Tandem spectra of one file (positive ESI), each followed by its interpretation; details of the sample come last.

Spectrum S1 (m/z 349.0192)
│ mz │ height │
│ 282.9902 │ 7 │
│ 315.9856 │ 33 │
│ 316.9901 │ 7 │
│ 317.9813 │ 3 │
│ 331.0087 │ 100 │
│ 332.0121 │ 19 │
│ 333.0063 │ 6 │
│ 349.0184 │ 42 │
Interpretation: The ion is best explained as C15H9O10+. Elutes at 395 s.

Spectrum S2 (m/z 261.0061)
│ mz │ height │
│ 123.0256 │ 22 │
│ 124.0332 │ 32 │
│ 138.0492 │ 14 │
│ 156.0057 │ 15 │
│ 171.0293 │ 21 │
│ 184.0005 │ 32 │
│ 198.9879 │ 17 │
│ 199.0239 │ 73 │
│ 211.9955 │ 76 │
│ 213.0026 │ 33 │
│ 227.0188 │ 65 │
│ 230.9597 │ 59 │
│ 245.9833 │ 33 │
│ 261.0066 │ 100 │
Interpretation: Assigned ions: 230.9597 C8H7O2S3+, 227.0188 C10H11O2S2+, 213.0026 C9H9O2S2+, 199.0239 C9H11OS2+, 171.0293 C8H11S2+, 123.0256 C7H7S+. Composition C10H13O2S3+; not identified further. Likely class: Organooxygen compounds. Estimated probability 1.00. Elutes at 417 s.

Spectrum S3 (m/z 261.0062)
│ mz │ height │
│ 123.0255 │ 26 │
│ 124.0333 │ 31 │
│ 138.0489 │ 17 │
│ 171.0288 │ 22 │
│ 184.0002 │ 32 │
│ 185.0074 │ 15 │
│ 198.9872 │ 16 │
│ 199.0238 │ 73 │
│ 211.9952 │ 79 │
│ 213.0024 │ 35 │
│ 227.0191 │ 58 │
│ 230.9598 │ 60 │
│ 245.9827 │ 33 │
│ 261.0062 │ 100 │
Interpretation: Peaks explained: 230.9598 C8H7O2S3+, 227.0191 C10H11O2S2+, 213.0024 C9H9O2S2+, 199.0238 C9H11OS2+. Composition C10H13O2S3+; not identified further. Likely class: Organooxygen compounds. Estimated probability 1.00. Elutes at 404 s.

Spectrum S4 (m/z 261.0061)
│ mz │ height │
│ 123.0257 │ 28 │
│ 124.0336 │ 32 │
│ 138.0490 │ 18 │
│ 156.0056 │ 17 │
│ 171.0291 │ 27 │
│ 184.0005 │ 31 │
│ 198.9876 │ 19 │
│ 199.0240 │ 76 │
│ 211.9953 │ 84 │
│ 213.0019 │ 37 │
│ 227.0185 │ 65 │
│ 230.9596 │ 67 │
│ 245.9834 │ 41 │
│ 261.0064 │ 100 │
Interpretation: Peaks explained: 230.9596 C8H7O2S3+, 199.0240 C9H11OS2+. Composition C10H13O2S3+; not identified further. Estimated probability 1.00. Elutes at 418 s.

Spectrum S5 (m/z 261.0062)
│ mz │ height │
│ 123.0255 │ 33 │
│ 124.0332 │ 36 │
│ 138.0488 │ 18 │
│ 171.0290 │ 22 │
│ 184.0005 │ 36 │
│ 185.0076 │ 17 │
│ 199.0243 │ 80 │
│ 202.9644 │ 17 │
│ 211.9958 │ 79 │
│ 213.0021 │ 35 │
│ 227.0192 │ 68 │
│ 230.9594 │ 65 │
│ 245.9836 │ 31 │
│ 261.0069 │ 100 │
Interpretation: Fragments: 230.9594 C8H7O2S3+, 227.0192 C10H11O2S2+, 199.0243 C9H11OS2+. Ion C10H13O2S3+, likely [M+H]+ of C10H12O2S3; structure open. Likely class: Organooxygen compounds. Estimated probability 1.00. Elutes at 419 s.
Ranked candidates for C10H12O2S3 [M+H]+: CSC1=C(C)C(=O)C(SC)=C(SC)C1=O, p=30% | CSC1=C(C)C(SC)=C(SC)C(=O)C1=O (in silico), p=3% | not listed, p=67%

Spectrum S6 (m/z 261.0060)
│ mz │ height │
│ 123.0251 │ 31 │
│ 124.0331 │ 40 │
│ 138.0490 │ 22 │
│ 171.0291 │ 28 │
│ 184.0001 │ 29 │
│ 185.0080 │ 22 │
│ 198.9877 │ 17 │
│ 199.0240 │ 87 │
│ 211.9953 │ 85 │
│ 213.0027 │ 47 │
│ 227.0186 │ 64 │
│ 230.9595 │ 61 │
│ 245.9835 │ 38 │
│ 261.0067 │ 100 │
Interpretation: Main product ions: 230.9595 C8H7O2S3+, 227.0186 C10H11O2S2+, 199.0240 C9H11OS2+. Composition C10H13O2S3+; not identified further. Likely class: Organooxygen compounds. Estimated probability 1.00. Elutes at 401 s.

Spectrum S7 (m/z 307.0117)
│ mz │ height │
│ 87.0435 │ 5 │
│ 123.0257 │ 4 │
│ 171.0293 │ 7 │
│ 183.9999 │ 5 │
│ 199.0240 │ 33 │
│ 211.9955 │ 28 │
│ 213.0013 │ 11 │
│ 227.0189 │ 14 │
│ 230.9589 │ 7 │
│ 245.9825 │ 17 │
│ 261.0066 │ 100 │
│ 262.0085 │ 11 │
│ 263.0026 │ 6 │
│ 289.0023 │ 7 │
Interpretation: The precursor loses CH2O2 (formic acid (or H2O + CO)) to 261.0066. C11H14O4S3, [M+H]+, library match (level 2). SMILES CSc1c(O)c(SC)c(SC)c(O)c1CC(=O)O Stereochemistry is not determined. Elutes at 440 s.

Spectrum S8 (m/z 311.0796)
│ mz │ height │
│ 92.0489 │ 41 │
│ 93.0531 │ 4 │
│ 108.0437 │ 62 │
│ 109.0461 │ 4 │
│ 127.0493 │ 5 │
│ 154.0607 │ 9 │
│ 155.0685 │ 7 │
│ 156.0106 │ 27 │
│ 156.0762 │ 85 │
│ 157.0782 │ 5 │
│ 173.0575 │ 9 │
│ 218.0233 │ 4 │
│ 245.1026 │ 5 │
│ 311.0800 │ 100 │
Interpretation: Assigned ions: 156.0762 C6H10N3O2+, 156.0106 C6H6NO2S+, 108.0437 C6H6NO+, 92.0489 C6H6N+. [M+H]+, C12H14N4O4S, COc1cc(NS(=O)(=O)c2ccc(N)cc2)nc(OC)n1, Sulfadimethoxine [level 2] Alternative with the same formula: Sulfadoxine (COc1ncnc(NS(=O)(=O)c2ccc(N)cc2)c1OC). Elutes at 366 s.

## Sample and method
Source: Burkholderia cenocepacia
MS platform: impact II
This injection: strain: J2315; extract: ethyl acetate; medium: M9 minimal medium; method: positive mode, impact II; genotype: wild type
Project: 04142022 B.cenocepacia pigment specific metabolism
Keywords: Burkholderia cenocepacia, pyomelanin, biotransformation, methylthiolation, SCFM2
